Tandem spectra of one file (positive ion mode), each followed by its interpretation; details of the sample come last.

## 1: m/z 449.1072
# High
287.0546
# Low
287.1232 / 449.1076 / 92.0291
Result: Ion formula C21H21O11+; adduct and structure open. Class: Flavonoids.
Fragment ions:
  449.1076 = C21H21O11+ precursor
  287.0546 = C15H11O6+

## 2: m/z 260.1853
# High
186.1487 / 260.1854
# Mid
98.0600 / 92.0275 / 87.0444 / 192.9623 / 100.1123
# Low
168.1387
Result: Ion formula C13H26NO4+; adduct and structure open.
Fragment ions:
  260.1854 = C13H26NO4+ precursor
  186.1487 = C10H20NO2+
  168.1387 = C10H18NO+
  100.1123 = C6H14N+
  98.0600 = C5H8NO+
  87.0444 = C4H7O2+

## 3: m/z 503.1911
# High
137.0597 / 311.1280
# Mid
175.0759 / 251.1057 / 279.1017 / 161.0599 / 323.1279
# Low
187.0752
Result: Ion formula C26H31O10+; adduct and structure open.
Fragment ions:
  323.1279 = C20H19O4+
  311.1280 = C19H19O4+
  279.1017 = C18H15O3+
  251.1057 = C17H15O2+
  187.0752 = C12H11O2+
  175.0759 = C11H11O2+
  161.0599 = C10H9O2+
  137.0597 = C8H9O2+

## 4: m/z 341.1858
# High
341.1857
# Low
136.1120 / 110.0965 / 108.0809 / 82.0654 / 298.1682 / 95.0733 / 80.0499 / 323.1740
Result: Ion formula C20H25N2O3+; adduct and structure open.
Fragment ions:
  341.1857 = C20H25N2O3+ precursor
  298.1682 = C18H22N2O2+•
  136.1120 = C9H14N+
  110.0965 = C7H12N+
  108.0809 = C7H10N+
  82.0654 = C5H8N+
  80.0499 = C5H6N+

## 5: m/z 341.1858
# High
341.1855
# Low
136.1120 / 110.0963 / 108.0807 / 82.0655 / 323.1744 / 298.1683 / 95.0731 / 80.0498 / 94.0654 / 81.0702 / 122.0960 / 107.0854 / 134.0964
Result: Ion formula C20H25N2O3+; adduct and structure open.
Fragment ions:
  341.1855 = C20H25N2O3+ precursor
  323.1744 = C20H23N2O2+
  298.1683 = C18H22N2O2+•
  136.1120 = C9H14N+
  134.0964 = C9H12N+
  122.0960 = C8H12N+
  110.0963 = C7H12N+
  108.0807 = C7H10N+
  107.0854 = C8H11+
  94.0654 = C6H8N+
  82.0655 = C5H8N+
  81.0702 = C6H9+
  80.0498 = C5H6N+

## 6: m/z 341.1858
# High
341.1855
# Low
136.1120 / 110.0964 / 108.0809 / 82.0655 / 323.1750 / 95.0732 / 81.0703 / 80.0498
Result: Ion formula C20H25N2O3+; adduct and structure open.
Fragment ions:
  341.1855 = C20H25N2O3+ precursor
  323.1750 = C20H23N2O2+
  136.1120 = C9H14N+
  110.0964 = C7H12N+
  108.0809 = C7H10N+
  82.0655 = C5H8N+
  81.0703 = C6H9+
  80.0498 = C5H6N+

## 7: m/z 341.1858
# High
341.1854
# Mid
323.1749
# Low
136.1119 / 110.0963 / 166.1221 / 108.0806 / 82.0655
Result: Ion formula C20H25N2O3+; adduct and structure open.
Fragment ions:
  341.1854 = C20H25N2O3+ precursor
  323.1749 = C20H23N2O2+
  166.1221 = C10H16NO+
  136.1119 = C9H14N+
  110.0963 = C7H12N+
  108.0806 = C7H10N+
  82.0655 = C5H8N+

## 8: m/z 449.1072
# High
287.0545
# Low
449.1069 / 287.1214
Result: Ion formula C21H21O11+; adduct and structure open.
Fragment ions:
  449.1069 = C21H21O11+ precursor
  287.0545 = C15H11O6+

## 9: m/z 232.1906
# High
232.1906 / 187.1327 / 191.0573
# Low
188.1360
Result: Ion formula C12H26NO3+; adduct and structure open.
Fragment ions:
  232.1906 = C12H26NO3+ precursor
  187.1327 = C10H19O3+

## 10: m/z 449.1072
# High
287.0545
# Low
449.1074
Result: Ion formula C21H21O11+; adduct and structure open.
Fragment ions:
  449.1074 = C21H21O11+ precursor
  287.0545 = C15H11O6+

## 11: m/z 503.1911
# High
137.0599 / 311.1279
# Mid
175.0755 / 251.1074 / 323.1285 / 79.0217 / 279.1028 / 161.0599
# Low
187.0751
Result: Ion formula C26H31O10+; adduct and structure open.
Fragment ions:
  323.1285 = C20H19O4+
  311.1279 = C19H19O4+
  251.1074 = C17H15O2+
  187.0751 = C12H11O2+
  175.0755 = C11H11O2+
  161.0599 = C10H9O2+
  137.0599 = C8H9O2+

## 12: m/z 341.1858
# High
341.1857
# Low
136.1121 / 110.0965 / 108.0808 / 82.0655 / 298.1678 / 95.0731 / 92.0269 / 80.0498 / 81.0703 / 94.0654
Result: Ion formula C20H25N2O3+; adduct and structure open.
Fragment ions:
  341.1857 = C20H25N2O3+ precursor
  298.1678 = C18H22N2O2+•
  136.1121 = C9H14N+
  110.0965 = C7H12N+
  108.0808 = C7H10N+
  94.0654 = C6H8N+
  82.0655 = C5H8N+
  81.0703 = C6H9+
  80.0498 = C5H6N+
